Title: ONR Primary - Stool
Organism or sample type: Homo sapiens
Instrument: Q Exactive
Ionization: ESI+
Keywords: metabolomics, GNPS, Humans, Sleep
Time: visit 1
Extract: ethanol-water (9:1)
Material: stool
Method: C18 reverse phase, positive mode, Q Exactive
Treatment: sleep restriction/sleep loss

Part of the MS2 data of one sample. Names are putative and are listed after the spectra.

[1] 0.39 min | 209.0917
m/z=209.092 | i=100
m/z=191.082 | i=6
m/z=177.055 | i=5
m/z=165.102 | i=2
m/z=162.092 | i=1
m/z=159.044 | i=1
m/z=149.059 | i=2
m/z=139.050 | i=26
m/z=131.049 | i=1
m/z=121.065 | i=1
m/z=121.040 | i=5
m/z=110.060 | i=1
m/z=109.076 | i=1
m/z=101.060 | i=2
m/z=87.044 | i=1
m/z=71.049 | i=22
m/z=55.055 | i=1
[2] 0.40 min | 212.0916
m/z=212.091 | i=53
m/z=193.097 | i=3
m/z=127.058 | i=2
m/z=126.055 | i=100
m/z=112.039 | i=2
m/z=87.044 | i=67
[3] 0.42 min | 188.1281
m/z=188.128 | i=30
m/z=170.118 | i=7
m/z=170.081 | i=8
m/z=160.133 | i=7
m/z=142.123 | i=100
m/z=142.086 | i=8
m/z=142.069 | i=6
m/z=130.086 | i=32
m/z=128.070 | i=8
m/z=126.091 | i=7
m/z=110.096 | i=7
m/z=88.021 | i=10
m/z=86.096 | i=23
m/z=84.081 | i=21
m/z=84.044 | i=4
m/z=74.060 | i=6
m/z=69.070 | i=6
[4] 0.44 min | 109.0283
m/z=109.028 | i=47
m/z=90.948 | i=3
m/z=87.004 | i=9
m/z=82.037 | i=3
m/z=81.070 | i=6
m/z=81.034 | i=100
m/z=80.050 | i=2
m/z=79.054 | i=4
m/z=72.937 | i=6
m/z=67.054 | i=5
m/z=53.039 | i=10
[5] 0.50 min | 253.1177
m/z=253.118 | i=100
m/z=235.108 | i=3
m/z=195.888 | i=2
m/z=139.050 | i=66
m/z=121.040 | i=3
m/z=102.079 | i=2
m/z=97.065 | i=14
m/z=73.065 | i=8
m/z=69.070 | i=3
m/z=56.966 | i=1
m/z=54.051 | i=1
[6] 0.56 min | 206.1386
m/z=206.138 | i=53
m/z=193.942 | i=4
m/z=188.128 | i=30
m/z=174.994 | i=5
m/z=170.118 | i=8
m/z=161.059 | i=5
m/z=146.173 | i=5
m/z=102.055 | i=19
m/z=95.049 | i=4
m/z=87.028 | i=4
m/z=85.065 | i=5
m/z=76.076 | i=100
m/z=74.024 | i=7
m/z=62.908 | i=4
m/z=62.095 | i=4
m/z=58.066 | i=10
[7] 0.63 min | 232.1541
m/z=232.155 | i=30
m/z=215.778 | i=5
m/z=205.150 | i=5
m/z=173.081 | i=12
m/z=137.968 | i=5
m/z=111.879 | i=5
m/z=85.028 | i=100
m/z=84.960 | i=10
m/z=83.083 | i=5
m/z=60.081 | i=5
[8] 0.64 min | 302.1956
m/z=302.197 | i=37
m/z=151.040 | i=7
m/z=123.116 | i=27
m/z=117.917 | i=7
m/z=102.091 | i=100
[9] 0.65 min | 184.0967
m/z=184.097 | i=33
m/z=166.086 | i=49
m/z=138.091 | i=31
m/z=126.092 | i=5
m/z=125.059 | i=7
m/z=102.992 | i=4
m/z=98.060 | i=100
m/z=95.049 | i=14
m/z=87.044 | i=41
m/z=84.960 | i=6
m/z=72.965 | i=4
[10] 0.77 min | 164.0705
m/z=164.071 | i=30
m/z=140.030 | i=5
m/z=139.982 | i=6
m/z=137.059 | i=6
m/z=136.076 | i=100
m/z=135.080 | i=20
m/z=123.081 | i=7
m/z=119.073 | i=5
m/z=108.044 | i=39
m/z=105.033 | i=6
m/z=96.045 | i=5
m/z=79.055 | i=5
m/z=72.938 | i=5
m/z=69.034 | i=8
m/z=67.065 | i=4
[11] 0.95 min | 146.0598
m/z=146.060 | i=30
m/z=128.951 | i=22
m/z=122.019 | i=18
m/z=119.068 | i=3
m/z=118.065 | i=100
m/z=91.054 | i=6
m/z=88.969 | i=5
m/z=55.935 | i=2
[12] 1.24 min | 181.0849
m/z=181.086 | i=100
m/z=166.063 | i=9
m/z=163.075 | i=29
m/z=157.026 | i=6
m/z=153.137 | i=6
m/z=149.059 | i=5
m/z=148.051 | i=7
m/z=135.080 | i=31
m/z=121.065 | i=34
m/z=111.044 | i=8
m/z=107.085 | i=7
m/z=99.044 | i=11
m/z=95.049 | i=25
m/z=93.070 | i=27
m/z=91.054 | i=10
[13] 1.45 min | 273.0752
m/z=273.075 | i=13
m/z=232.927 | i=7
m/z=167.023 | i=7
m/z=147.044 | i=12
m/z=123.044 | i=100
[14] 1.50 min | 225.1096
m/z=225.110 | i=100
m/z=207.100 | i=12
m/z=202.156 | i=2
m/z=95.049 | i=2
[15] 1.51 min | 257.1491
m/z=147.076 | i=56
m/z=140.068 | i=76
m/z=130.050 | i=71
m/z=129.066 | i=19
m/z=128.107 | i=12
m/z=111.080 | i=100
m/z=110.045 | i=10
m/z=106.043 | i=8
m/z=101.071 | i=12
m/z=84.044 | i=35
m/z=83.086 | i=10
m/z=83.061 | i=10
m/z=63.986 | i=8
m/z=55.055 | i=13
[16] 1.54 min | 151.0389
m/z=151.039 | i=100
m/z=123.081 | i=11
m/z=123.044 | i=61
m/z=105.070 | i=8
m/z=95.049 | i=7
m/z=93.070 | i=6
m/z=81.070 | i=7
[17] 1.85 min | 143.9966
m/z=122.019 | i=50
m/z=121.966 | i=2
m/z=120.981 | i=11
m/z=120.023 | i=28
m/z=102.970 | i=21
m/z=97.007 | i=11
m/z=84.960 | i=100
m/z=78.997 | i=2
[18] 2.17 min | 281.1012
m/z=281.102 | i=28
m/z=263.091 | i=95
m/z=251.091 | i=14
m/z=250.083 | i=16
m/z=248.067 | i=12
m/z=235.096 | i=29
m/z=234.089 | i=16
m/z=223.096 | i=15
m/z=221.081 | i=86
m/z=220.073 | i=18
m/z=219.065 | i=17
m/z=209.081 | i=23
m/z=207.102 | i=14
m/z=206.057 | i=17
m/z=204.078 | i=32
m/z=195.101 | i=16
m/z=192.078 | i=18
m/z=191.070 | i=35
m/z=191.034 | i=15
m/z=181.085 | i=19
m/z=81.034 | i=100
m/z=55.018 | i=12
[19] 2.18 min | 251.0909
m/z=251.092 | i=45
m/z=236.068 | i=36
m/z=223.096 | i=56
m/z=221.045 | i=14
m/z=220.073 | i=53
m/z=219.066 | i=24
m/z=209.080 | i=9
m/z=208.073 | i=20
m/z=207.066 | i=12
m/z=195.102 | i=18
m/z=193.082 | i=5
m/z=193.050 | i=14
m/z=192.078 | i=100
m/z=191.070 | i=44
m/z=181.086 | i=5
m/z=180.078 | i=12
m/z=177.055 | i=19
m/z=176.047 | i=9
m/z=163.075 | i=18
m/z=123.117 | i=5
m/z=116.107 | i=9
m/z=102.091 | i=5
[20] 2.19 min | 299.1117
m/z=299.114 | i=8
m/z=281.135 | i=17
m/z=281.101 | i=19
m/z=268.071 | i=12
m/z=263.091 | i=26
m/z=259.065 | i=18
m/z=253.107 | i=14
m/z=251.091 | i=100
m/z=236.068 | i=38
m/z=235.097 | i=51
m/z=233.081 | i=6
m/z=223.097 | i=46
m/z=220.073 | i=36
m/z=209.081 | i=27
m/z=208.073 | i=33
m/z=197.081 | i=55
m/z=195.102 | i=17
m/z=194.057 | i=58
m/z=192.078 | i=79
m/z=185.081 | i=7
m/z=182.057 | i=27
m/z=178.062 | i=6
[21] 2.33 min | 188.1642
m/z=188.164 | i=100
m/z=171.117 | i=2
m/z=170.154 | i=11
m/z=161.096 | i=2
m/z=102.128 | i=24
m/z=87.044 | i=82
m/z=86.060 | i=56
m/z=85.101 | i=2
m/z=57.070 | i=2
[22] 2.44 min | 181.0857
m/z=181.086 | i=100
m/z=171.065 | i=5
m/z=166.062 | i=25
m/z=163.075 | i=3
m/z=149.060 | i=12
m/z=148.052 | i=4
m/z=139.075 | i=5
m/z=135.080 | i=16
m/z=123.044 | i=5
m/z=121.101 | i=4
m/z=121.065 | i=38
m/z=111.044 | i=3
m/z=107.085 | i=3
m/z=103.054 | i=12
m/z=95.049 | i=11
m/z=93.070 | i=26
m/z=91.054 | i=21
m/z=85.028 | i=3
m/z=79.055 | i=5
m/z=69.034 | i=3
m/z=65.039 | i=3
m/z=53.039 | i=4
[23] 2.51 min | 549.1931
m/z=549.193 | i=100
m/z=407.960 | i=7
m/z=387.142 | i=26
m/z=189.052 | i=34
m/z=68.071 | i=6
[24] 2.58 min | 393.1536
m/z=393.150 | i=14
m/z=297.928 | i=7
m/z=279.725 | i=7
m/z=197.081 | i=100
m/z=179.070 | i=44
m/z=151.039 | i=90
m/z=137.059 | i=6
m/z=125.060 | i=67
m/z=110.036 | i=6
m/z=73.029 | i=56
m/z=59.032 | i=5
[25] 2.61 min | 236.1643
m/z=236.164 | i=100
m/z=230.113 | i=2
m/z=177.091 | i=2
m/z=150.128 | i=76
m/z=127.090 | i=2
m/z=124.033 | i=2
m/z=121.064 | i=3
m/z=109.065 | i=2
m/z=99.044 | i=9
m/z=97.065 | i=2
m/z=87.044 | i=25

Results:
1 (209.0917): C10H13N2O3+; most likely C10H12N2O3 as [M+H]+. No structure assigned.
Peaks:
- 55.055 C4H7+
- 71.049 C4H7O+
- 101.060 C5H9O2+
- 109.076 C6H9N2+
- 110.060 C6H8NO+ loss of C4H5NO2
- 121.040 C6H5N2O+ loss of C4H8O2
- 121.065 C8H9O+ loss of C2H4N2O2
- 139.050 C6H7N2O2+ loss of C4H6O
- 149.059 C9H9O2+ loss of CH4N2O
- 165.102 C9H13N2O+ loss of CO2
- 191.082 C10H11N2O2+ loss of H2O
- 209.092 precursor
Structure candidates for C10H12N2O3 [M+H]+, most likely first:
- 0.45 2-(butanoylamino)pyridine-3-carboxylic acid, CCCC(=O)Nc1ncccc1C(=O)O
- 0.17 2-(2-methylpropanoylamino)pyridine-3-carboxylic acid, CC(C)C(=O)Nc1ncccc1C(=O)O
- 0.38 not listed
2 (212.0916): C10H14NO4+; most likely C10H13NO4 as [M+H]+. No structure assigned.
Peaks:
- 87.044 C4H7O2+
- 126.055 C6H8NO2+ loss of C4H6O2
- 212.091 precursor
Structure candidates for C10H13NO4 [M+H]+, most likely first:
- 0.12 4-(3-hydroxy-2-methyl-4-oxo-1-pyridinyl)butanoic acid, Cc1c(O)c(=O)ccn1CCCC(=O)O
- 0.04 4-[5-hydroxy-2-(hydroxymethyl)pyridin-1-ium-1-yl]butanoate, O=C([O-])CCC[n+]1cc(O)ccc1CO
- 0.84 not listed
3 (188.1281): C9H18NO3+; most likely C9H17NO3 as [M+H]+. No structure assigned. Class: Carboxylic acids and derivatives.
Peaks:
- 69.070 C5H9+
- 74.060 C3H8NO+
- 84.044 C4H6NO+
- 84.081 C5H10N+
- 86.096 C5H12N+
- 110.096 C7H12N+ loss of C2H6O3
- 126.091 C7H12NO+ loss of C2H6O2
- 128.070 C6H10NO2+ loss of C3H8O
- 130.086 C6H12NO2+ loss of C3H6O
- 142.086 C7H12NO2+ loss of C2H6O
- 142.123 C8H16NO+ loss of CH2O2
- 160.133 C8H18NO2+ loss of CO
- 170.118 C9H16NO2+ loss of H2O
- 188.128 precursor
Structure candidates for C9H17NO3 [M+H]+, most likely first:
- 0.05 4-methyl-2-(propanoylamino)pentanoic acid, CCC(=O)NC(CC(C)C)C(=O)O
- 0.05 4-methyl-2-(2-oxopropylamino)pentanoic acid, CC(=O)CNC(CC(C)C)C(=O)O
- 0.04 3-methyl-2-(propanoylamino)pentanoic acid, CCC(=O)NC(C(=O)O)C(C)CC (in silico)
- 0.86 not listed
4 (109.0283): Ion formula C6H5O2+; adduct and structure open. (p = 1.00).
Peaks:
- 53.039 C4H5+ loss of C2O2
- 81.034 C5H5O+ loss of CO
- 109.028 precursor
Structure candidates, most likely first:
- 0.09 5-Hydroxymethyl-2-furancarboxaldehyde, O=Cc1ccc(CO)o1 as [M+H-H2O]+
- 0.04 pyrylium-3-carbaldehyde, O=Cc1ccc[o+]c1 as [M]+
- 0.04 1,4-benzoquinone, O=C1C=CC(=O)C=C1 as [M+H]+
- 0.04 4-oxohexa-2,5-dienoic acid, C=CC(=O)C=CC(=O)O as [M+H-H2O]+
- 0.79 not listed
5 (253.1177): C12H17N2O4+; most likely C12H16N2O4 as [M+H]+. No structure assigned.
Peaks:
- 69.070 C5H9+
- 73.065 C4H9O+
- 97.065 C6H9O+
- 121.040 C6H5N2O+
- 139.050 C6H7N2O2+
- 235.108 C12H15N2O3+ loss of H2O
- 253.118 precursor
6 (206.1386): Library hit: Dexpanthenol; C9H19NO4; [M+H]+; CC(C)(CO)C(O)C(=O)NCCCO. (Lipids and lipid-like molecules > Fatty Acyls).
Peaks:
- 58.066 C3H8N+
- 74.024 C2H4NO2+
- 76.076 C3H10NO+
- 85.065 C5H9O+
- 95.049 C6H7O+
- 102.055 C4H8NO2+ from *C(=O)NCCCO
- 170.118 C9H16NO2+ loss of 2 H2O
- 188.128 C9H18NO3+ loss of H2O
- 206.138 precursor
7 (232.1541): acylcarnitine; CAR 4:0; C11H21NO4; [M+H]+.
Peaks:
- 60.081 C3H10N+
- 85.028 C4H5O2+
- 173.081 C8H13O4+ loss of C3H9N
- 232.155 precursor
8 (302.1956): Ion formula C15H28NO5+; adduct and structure open.
Peaks:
- 102.091 C5H12NO+
- 123.116 C9H15+
- 151.040 C8H7O3+
- 302.197 precursor
Structure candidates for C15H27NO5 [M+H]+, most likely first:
- 0.24 CC1(C)CC(OC(=O)CCC(=O)O)CC(C)(C)N1CCO
- 0.06 CCON1C(C)(C)CC(OC(=O)CCC(=O)O)CC1(C)C
- 0.70 not listed
9 (184.0967): Ion formula C9H14NO3+; adduct and structure open.
Peaks:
- 87.044 C4H7O2+ loss of C5H7NO
- 95.049 C6H7O+ loss of C3H7NO2
- 98.060 C5H8NO+ loss of C4H6O2
- 125.059 C7H9O2+ loss of C2H5NO
- 126.092 C7H12NO+ loss of C2H2O2
- 138.091 C8H12NO+ loss of CH2O2
- 166.086 C9H12NO2+ loss of H2O
- 184.097 precursor
Structure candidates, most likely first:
- 0.31 4-(4-oxopentanoylamino)butanoic acid, CC(=O)CCC(=O)NCCCC(=O)O as [M+H-H2O]+
- 0.06 4-(pent-4-ynoylamino)butanoic acid, C#CCCC(=O)NCCCC(=O)O as [M+H]+
- 0.63 not listed
10 (164.0705): Ion formula C9H10NO2+; adduct and structure open.
Peaks:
- 69.034 C4H5O+ loss of C5H5NO
- 79.055 C6H7+ loss of C3H3NO2
- 96.045 C5H6NO+ loss of C4H4O
- 105.033 C7H5O+ loss of C2H5NO
- 108.044 C6H6NO+ loss of C3H4O
- 136.076 C8H10NO+ loss of CO
- 137.059 C8H9O2+ loss of HCN
- 164.071 precursor
Structure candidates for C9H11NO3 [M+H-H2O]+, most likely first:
- 0.18 4-(2-methylidene-5-oxopyrrol-1-yl)butanoic acid, C=C1C=CC(=O)N1CCCC(=O)O
- 0.04 4-(2-Formyl-1H-pyrrol-1-yl)butanoic acid, O=Cc1cccn1CCCC(=O)O
- 0.78 not listed
11 (146.0598): Ion formula C9H8NO+; adduct and structure open. Class: Indoles and derivatives.
Peaks:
- 91.054 C7H7+ loss of C2HNO
- 118.065 C8H8N+ loss of CO
- 146.060 precursor
12 (181.0849): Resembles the [M+H-H2O]+ spectrum of Vanylglycol (COc1cc(C(O)CO)ccc1O, m/z 167.0703); the precursor differs by +CH2. Ion formula C10H13O3+. The formula is firmer than the structure.
Peaks:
- 91.054 C7H7+ loss of C3H6O3
- 93.070 C7H9+ loss of C3H4O3
- 95.049 C6H7O+ loss of C4H6O2
- 111.044 C6H7O2+ loss of C4H6O
- 121.065 C8H9O+ loss of C2H4O2
- 135.080 C9H11O+ loss of CH2O2
- 148.051 C9H8O2+•
- 149.059 C9H9O2+ loss of CH4O
- 163.075 C10H11O2+ loss of H2O
- 181.086 precursor
13 (273.0752): Ion formula C15H13O5+; adduct and structure open. (p = 0.93).
Peaks:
- 123.044 C7H7O2+
- 147.044 C9H7O2+
- 273.075 precursor
Structure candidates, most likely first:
- 0.13 3-Hydroxyphloretin, O=C(CCc1ccc(O)c(O)c1)c1c(O)cc(O)cc1O as [M+H-H2O]+
- 0.08 Oc1ccc2c(c1)OC2CC1Oc2cc(O)cc(O)c21 as [M+H]+
- 0.07 3-(1,3-benzodioxol-5-yl)-1,3-dihydro-2-benzofuran-4,6-diol, Oc1cc(O)c2c(c1)COC2c1ccc2c(c1)OCO2 as [M+H]+
- 0.72 not listed
14 (225.1096): Ion formula C10H18NaO4+; adduct and structure open.
Peaks:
- 95.049 C6H7O+
- 207.100 C10H16NaO3+ loss of H2O
- 225.110 precursor
15 (257.1491): Ion formula C12H21N2O4+; adduct and structure open. Class: Carboxylic acids and derivatives.
Peaks:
- 55.055 C4H7+
- 83.061 C4H7N2+
- 83.086 C6H11+
- 84.044 C4H6NO+
- 101.071 C4H9N2O+
- 110.045 C2H8NO4+
- 111.080 C7H11O+
- 128.107 C7H14NO+
- 129.066 C5H9N2O2+
- 130.050 C5H8NO3+
- 147.076 C5H11N2O3+
16 (151.0389): Ion formula C8H7O3+; adduct and structure open.
Peaks:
- 95.049 C6H7O+ loss of C2O2
- 123.044 C7H7O2+ loss of CO
- 151.039 precursor
Structure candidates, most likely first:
- 0.07 2,6-bis(hydroxymethyl)cyclohexa-2,5-diene-1,4-dione, O=C1C=C(CO)C(=O)C(CO)=C1 as [M+H-H2O]+
- 0.04 4-methyl-3,6-dioxocyclohexa-1,4-diene-1-carbaldehyde, CC1=CC(=O)C(C=O)=CC1=O as [M+H]+
- 0.03 3,5-dihydroxy-4,6-dimethylcyclohexa-3,5-diene-1,2-dione, CC1=C(O)C(=O)C(=O)C(C)=C1O as [M+H-H2O]+
- 0.86 not listed
17 (143.9966): Not annotated.
18 (281.1012): Ion formula C14H17O6+; adduct and structure open.
Peaks:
- 55.018 C3H3O+
- 81.034 C5H5O+
- 181.085 C10H13O3+
- 191.034 C10H7O4+ loss of C4H10O2
- 191.070 C11H11O3+ loss of C3H6O3
- 192.078 C11H12O3+•
- 195.101 C11H15O3+ loss of C3H2O3
- 204.078 C12H12O3+•
- 206.057 C11H10O4+•
- 207.102 C12H15O3+ loss of C2H2O3
- 209.081 C11H13O4+ loss of C3H4O2
- 219.065 C12H11O4+ loss of C2H6O2
- 220.073 C12H12O4+•
- 221.081 C12H13O4+ loss of C2H4O2
- 223.096 C12H15O4+ loss of C2H2O2
- 234.089 C13H14O4+•
- 235.096 C13H15O4+ loss of CH2O2
- 248.067 C13H12O5+•
- 250.083 C13H14O5+•
- 251.091 C13H15O5+ loss of CH2O
- 263.091 C14H15O5+ loss of H2O
- 281.102 precursor
19 (251.0909): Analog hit: 5-(3,4-dimethoxyphenyl)penta-2,4-dienoic acid | COc1ccc(C=CC=CC(=O)O)cc1OC | [M+H-H2O]+ | delta +34.0055 | +H2O2. That gives C13H15O5+. The formula is firmer than the structure. Possibly an in-source product of 20.
Peaks:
- 163.075 C10H11O2+ loss of C3H4O3
- 177.055 C10H9O3+ loss of C3H6O2
- 180.078 C10H12O3+•
- 191.070 C11H11O3+ loss of C2H4O2
- 192.078 C11H12O3+•
- 193.050 C10H9O4+ loss of C3H6O
- 207.066 C11H11O4+ loss of C2H4O
- 208.073 C11H12O4+•
- 209.080 C11H13O4+ loss of C2H2O
- 219.066 C12H11O4+ loss of CH4O
- 220.073 C12H12O4+•
- 221.045 C11H9O5+ loss of C2H6
- 223.096 C12H15O4+ loss of CO
- 236.068 C12H12O5+•
- 251.092 precursor
20 (299.1117): Ion formula C14H19O7+; adduct and structure open.
Peaks:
- 182.057 C9H10O4+•
- 185.081 C9H13O4+
- 192.078 C11H12O3+•
- 194.057 C10H10O4+•
- 195.102 C11H15O3+
- 197.081 C10H13O4+
- 208.073 C11H12O4+•
- 209.081 C11H13O4+ loss of C3H6O3
- 220.073 C12H12O4+•
- 223.097 C12H15O4+ loss of C2H4O3
- 233.081 C13H13O4+ loss of CH6O3
- 235.097 C13H15O4+ loss of CH2O2 + H2O
- 236.068 C12H12O5+•
- 251.091 C13H15O5+ loss of CH4O2
- 253.107 C13H17O5+ loss of CH2O2
- 263.091 C14H15O5+ loss of 2 H2O
- 281.101 C14H17O6+ loss of H2O
- 299.114 precursor
21 (188.1642): C10H22NO2+; most likely C10H21NO2 as [M+H]+. No structure assigned. Class: Carboxylic acids and derivatives. (p = 0.99).
Peaks:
- 86.060 C4H8NO+
- 87.044 C4H7O2+
- 102.128 C6H16N+ loss of C4H6O2
- 170.154 C10H20NO+ loss of H2O
- 188.164 precursor
Structure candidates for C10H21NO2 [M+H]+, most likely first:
- 0.48 4-(hexylamino)butanoic acid, CCCCCCNCCCC(=O)O
- 0.52 not listed
22 (181.0857): Level 3: related to the [M+H-H2O]+ ion of Vanylglycol, COc1cc(C(O)CO)ccc1O, with +CH2 (+14.0157 Da). That gives C10H13O3+. The link is tentative.
Peaks:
- 53.039 C4H5+
- 65.039 C5H5+
- 79.055 C6H7+
- 91.054 C7H7+ loss of C3H6O3
- 93.070 C7H9+ loss of C3H4O3
- 95.049 C6H7O+ loss of C4H6O2
- 103.054 C8H7+ loss of C2H6O3
- 111.044 C6H7O2+ loss of C4H6O
- 121.065 C8H9O+ loss of C2H4O2
- 123.044 C7H7O2+ loss of C3H6O
- 135.080 C9H11O+ loss of CH2O2
- 139.075 C8H11O2+ loss of C2H2O
- 148.052 C9H8O2+•
- 149.060 C9H9O2+ loss of CH4O
- 163.075 C10H11O2+ loss of H2O
- 181.086 precursor
23 (549.1931): Ion formula C25H34NaO12+; adduct and structure open. (p = 0.90).
Peaks:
- 189.052 C9H10NaO3+
- 387.142 C19H24NaO7+
- 549.193 precursor
24 (393.1536): Ion formula C20H25O8+; adduct and structure open. Class: Organooxygen compounds. (p = 1.00).
Peaks:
- 73.029 C3H5O2+
- 125.060 C7H9O2+
- 137.059 C8H9O2+
- 151.039 C8H7O3+
- 179.070 C10H11O3+
- 197.081 C10H13O4+
- 393.150 precursor
25 (236.1643): Ion formula C14H22NO2+; adduct and structure open.
Peaks:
- 87.044 C4H7O2+
- 99.044 C5H7O2+
- 150.128 C10H16N+ loss of C4H6O2
- 236.164 precursor
